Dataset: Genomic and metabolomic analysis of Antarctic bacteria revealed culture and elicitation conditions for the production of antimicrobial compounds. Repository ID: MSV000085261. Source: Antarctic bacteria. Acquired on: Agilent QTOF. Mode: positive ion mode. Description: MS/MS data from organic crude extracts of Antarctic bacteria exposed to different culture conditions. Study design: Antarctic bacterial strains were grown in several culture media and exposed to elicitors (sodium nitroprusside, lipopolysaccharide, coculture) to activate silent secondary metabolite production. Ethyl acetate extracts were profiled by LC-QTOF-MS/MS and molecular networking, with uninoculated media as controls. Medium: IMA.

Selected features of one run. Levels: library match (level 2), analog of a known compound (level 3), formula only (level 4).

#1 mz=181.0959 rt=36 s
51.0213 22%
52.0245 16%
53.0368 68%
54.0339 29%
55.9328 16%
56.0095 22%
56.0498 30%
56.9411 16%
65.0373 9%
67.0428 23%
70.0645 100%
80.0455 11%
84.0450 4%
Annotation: The ion is C9H13N2O2+.
Fragment ions: m/z 84.0450 C4H6NO+ (C5H7NO lost) | m/z 70.0645 C4H8N+ | m/z 65.0373 C5H5+ | m/z 56.0498 C3H6N+ | m/z 54.0339 C3H4N+ | m/z 53.0368 C4H5+ | m/z 51.0213 C4H3+

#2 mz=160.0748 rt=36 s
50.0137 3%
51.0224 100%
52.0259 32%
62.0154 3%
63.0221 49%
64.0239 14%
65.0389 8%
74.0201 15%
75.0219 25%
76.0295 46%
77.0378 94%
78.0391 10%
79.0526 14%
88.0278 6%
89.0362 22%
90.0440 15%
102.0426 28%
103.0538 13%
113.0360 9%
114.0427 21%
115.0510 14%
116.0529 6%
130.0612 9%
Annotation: The ion is C10H10NO+.
Fragment ions: m/z 103.0538 C8H7+ (C2H3NO lost) | m/z 79.0526 C6H7+ (C4H3NO lost) | m/z 77.0378 C6H5+ (C4H5NO lost) | m/z 65.0389 C5H5+ (C5H5NO lost) | m/z 63.0221 C5H3+ (C5H7NO lost) | m/z 51.0224 C4H3+

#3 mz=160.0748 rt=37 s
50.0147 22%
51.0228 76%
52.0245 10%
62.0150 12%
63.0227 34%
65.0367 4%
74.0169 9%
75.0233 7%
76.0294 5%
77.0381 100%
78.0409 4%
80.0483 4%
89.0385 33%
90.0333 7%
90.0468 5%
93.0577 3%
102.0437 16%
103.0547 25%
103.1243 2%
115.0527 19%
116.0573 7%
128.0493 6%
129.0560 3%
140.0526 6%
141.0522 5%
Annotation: The ion is C10H10NO+.
Fragment ions: m/z 128.0493 C9H6N+ (CH4O lost) | m/z 115.0527 C9H7+ (CH3NO lost) | m/z 103.0547 C8H7+ (C2H3NO lost) | m/z 90.0333 C6H4N+ (C4H6O lost) | m/z 89.0385 C7H5+ (C3H5NO lost) | m/z 77.0381 C6H5+ (C4H5NO lost) | m/z 63.0227 C5H3+ (C5H7NO lost) | m/z 51.0228 C4H3+

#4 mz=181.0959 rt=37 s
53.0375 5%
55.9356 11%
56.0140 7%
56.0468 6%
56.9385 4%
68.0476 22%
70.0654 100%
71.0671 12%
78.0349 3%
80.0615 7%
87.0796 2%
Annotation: The ion is C9H13N2O2+.
Fragment ions: m/z 70.0654 C4H8N+ | m/z 68.0476 C4H6N+ | m/z 56.0140 C2H2NO+ | m/z 53.0375 C4H5+

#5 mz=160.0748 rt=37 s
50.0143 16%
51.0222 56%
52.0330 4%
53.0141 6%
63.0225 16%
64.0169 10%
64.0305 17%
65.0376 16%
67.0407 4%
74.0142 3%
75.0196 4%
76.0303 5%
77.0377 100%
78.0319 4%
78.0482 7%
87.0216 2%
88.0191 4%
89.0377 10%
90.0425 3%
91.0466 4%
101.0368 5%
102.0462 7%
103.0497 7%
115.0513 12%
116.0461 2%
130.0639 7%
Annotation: The ion is C10H10NO+.
Fragment ions: m/z 130.0639 C9H8N+ (CH2O lost) | m/z 101.0368 C8H5+ (C2H5NO lost) | m/z 89.0377 C7H5+ (C3H5NO lost) | m/z 77.0377 C6H5+ (C4H5NO lost) | m/z 65.0376 C5H5+ (C5H5NO lost) | m/z 64.0169 C4H2N+ (C6H8O lost) | m/z 63.0225 C5H3+ (C5H7NO lost) | m/z 51.0222 C4H3+

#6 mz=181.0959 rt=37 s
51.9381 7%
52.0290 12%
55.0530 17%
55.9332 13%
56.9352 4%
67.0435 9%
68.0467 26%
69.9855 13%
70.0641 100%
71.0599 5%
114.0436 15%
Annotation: The ion is C9H13N2O2+.
Fragment ions: m/z 71.0599 C3H7N2+ | m/z 70.0641 C4H8N+ | m/z 55.0530 C4H7+

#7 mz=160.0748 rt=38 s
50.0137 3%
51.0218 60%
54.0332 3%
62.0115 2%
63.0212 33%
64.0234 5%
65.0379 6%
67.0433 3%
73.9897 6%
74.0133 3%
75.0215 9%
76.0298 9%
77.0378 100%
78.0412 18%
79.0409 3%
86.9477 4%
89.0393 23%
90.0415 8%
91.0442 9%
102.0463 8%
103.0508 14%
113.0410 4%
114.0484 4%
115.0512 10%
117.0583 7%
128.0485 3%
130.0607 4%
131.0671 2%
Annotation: The ion is C10H10NO+.
Fragment ions: m/z 89.0393 C7H5+ (C3H5NO lost) | m/z 77.0378 C6H5+ (C4H5NO lost) | m/z 65.0379 C5H5+ (C5H5NO lost) | m/z 63.0212 C5H3+ (C5H7NO lost) | m/z 51.0218 C4H3+

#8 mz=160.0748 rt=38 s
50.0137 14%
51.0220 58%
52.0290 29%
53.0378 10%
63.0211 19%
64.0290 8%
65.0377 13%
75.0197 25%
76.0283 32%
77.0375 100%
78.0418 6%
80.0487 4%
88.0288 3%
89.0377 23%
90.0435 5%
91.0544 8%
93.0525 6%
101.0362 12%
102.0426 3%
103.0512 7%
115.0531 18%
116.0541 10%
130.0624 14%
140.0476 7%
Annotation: The ion is C10H10NO+.
Fragment ions: m/z 115.0531 C9H7+ (CH3NO lost) | m/z 91.0544 C7H7+ (C3H3NO lost) | m/z 89.0377 C7H5+ (C3H5NO lost) | m/z 77.0375 C6H5+ (C4H5NO lost) | m/z 65.0377 C5H5+ (C5H5NO lost) | m/z 63.0211 C5H3+ (C5H7NO lost) | m/z 53.0378 C4H5+ | m/z 51.0220 C4H3+

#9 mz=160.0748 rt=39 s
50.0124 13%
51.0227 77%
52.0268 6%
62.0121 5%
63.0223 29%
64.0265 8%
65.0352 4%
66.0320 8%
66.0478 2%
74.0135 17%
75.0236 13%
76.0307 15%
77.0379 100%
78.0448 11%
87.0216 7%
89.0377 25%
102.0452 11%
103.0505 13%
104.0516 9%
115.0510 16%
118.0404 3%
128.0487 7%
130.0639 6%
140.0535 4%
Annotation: The ion is C10H10NO+.
Fragment ions: m/z 130.0639 C9H8N+ (CH2O lost) | m/z 128.0487 C9H6N+ (CH4O lost) | m/z 89.0377 C7H5+ (C3H5NO lost) | m/z 77.0379 C6H5+ (C4H5NO lost) | m/z 66.0320 C4H4N+ (C6H6O lost) | m/z 63.0223 C5H3+ (C5H7NO lost) | m/z 51.0227 C4H3+

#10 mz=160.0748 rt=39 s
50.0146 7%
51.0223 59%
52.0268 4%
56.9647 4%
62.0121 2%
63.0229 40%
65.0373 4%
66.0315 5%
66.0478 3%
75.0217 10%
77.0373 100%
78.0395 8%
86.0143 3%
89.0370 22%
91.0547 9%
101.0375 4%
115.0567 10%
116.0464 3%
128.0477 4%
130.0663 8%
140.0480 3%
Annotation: The ion is C10H10NO+.
Fragment ions: m/z 130.0663 C9H8N+ (CH2O lost) | m/z 128.0477 C9H6N+ (CH4O lost) | m/z 101.0375 C8H5+ (C2H5NO lost) | m/z 91.0547 C7H7+ (C3H3NO lost) | m/z 89.0370 C7H5+ (C3H5NO lost) | m/z 77.0373 C6H5+ (C4H5NO lost) | m/z 65.0373 C5H5+ (C5H5NO lost) | m/z 63.0229 C5H3+ (C5H7NO lost) | m/z 51.0223 C4H3+

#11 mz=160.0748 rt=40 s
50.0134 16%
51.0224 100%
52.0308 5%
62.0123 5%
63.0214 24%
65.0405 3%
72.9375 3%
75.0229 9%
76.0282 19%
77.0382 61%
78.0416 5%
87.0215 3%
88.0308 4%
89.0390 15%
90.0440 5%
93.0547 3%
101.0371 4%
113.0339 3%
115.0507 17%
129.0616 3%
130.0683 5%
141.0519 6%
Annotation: The ion is C10H10NO+.
Fragment ions: m/z 101.0371 C8H5+ (C2H5NO lost) | m/z 89.0390 C7H5+ (C3H5NO lost) | m/z 77.0382 C6H5+ (C4H5NO lost) | m/z 63.0214 C5H3+ (C5H7NO lost) | m/z 51.0224 C4H3+

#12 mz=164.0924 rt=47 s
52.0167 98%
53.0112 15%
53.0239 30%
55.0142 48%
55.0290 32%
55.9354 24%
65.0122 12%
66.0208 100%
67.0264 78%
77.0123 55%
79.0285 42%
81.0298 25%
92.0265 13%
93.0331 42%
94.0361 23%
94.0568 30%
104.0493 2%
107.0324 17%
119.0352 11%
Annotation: C7H10N5+; most likely C7H9N5 as [M+H]+. No structure assigned.
Fragment ions: m/z 119.0352 C5H3N4+ (C2H7N lost) | m/z 79.0285 C4H3N2+ (C3H7N3 lost) | m/z 77.0123 C4HN2+ (C3H9N3 lost) | m/z 65.0122 C3HN2+ (C4H9N3 lost) | m/z 55.0290 C2H3N2+ | m/z 52.0167 C3H2N+
Structure candidates for C7H9N5 [M+H]+, most likely first: 6-dimethylaminopurine, CN(C)c1ncnc2nc[nH]c12 (0.34) | none of these (0.66)

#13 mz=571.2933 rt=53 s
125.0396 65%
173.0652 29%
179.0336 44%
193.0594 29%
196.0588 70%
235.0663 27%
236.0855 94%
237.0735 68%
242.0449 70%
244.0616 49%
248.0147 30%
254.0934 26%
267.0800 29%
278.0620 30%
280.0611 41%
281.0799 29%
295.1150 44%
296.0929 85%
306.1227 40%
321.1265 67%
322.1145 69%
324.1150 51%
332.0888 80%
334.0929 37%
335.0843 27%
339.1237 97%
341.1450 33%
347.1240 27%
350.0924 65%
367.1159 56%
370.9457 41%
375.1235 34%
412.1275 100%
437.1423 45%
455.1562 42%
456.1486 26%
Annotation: No confident match or formula.

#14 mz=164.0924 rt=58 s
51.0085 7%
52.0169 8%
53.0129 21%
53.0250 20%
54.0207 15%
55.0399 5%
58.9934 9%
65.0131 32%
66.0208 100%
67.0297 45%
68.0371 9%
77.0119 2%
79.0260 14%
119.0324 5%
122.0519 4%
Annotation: The ion is C7H10N5+.
Fragment ions: m/z 67.0297 C3H3N2+ (C4H7N3 lost) | m/z 65.0131 C3HN2+ (C4H9N3 lost) | m/z 53.0129 C2HN2+ | m/z 52.0169 C3H2N+

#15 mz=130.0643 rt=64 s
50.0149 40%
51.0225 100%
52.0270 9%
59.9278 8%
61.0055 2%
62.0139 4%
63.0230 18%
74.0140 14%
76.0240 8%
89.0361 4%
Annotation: Putatively Quinoline (C9H7N, [M+H]+): c1ccc2ncccc2c1.
Fragment ions: m/z 63.0230 C5H3+ (C4H5N lost) | m/z 51.0225 C4H3+ (C5H5N lost)

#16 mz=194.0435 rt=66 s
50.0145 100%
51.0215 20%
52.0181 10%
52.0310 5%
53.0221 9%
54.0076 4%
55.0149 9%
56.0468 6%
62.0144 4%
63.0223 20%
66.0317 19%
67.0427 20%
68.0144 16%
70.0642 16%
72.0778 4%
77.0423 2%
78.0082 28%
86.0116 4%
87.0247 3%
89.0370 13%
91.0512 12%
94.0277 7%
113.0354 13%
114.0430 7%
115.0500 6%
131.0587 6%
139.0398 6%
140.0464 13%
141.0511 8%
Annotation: Level 4: C9H8NO4+.
Fragment ions: m/z 139.0398 C7H7O3+ (C2HNO lost) | m/z 94.0277 C5H4NO+ | m/z 89.0370 C7H5+ | m/z 68.0144 C3H2NO+ | m/z 63.0223 C5H3+ | m/z 51.0215 C4H3+

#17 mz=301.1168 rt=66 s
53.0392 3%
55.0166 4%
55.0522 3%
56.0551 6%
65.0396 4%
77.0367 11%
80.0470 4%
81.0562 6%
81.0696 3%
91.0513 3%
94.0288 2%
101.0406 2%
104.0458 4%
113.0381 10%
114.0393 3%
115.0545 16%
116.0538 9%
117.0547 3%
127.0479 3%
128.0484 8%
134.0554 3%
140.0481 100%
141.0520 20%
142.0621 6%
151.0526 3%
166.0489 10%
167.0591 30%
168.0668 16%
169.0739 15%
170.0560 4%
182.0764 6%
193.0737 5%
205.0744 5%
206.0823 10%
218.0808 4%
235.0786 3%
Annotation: C16H17N2O4+; most likely C16H16N2O4 as [M+H]+. No structure assigned.
Fragment ions: m/z 206.0823 C11H12NO3+ (C5H5NO lost) | m/z 205.0744 C14H9N2+ (C2H8O4 lost) | m/z 193.0737 C13H9N2+ | m/z 169.0739 C11H9N2+ | m/z 167.0591 C11H7N2+ | m/z 166.0489 C8H8NO3+ | m/z 140.0481 C10H6N+ | m/z 128.0484 C9H6N+ | m/z 115.0545 C9H7+ | m/z 113.0381 C9H5+ | m/z 77.0367 C6H5+ | m/z 65.0396 C5H5+
Structure candidates for C16H16N2O4 [M+H]+, most likely first: 3,4,5-trihydroxy-1-(9H-pyrido[3,4-b]indol-1-yl)pentan-1-one, O=C(CC(O)C(O)CO)c1nccc2c1[nH]c1ccccc12 (0.47) | O=C(c1nccc2c1[nH]c1ccccc12)C(O)CC(O)CO (in silico) (0.03) | none of these (0.50)

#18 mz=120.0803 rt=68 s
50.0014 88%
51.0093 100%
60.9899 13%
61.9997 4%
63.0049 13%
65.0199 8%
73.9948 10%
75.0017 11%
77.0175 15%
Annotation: The ion is C8H10N+.
Fragment ions: m/z 50.0014 C3N+ (C5H10 lost)
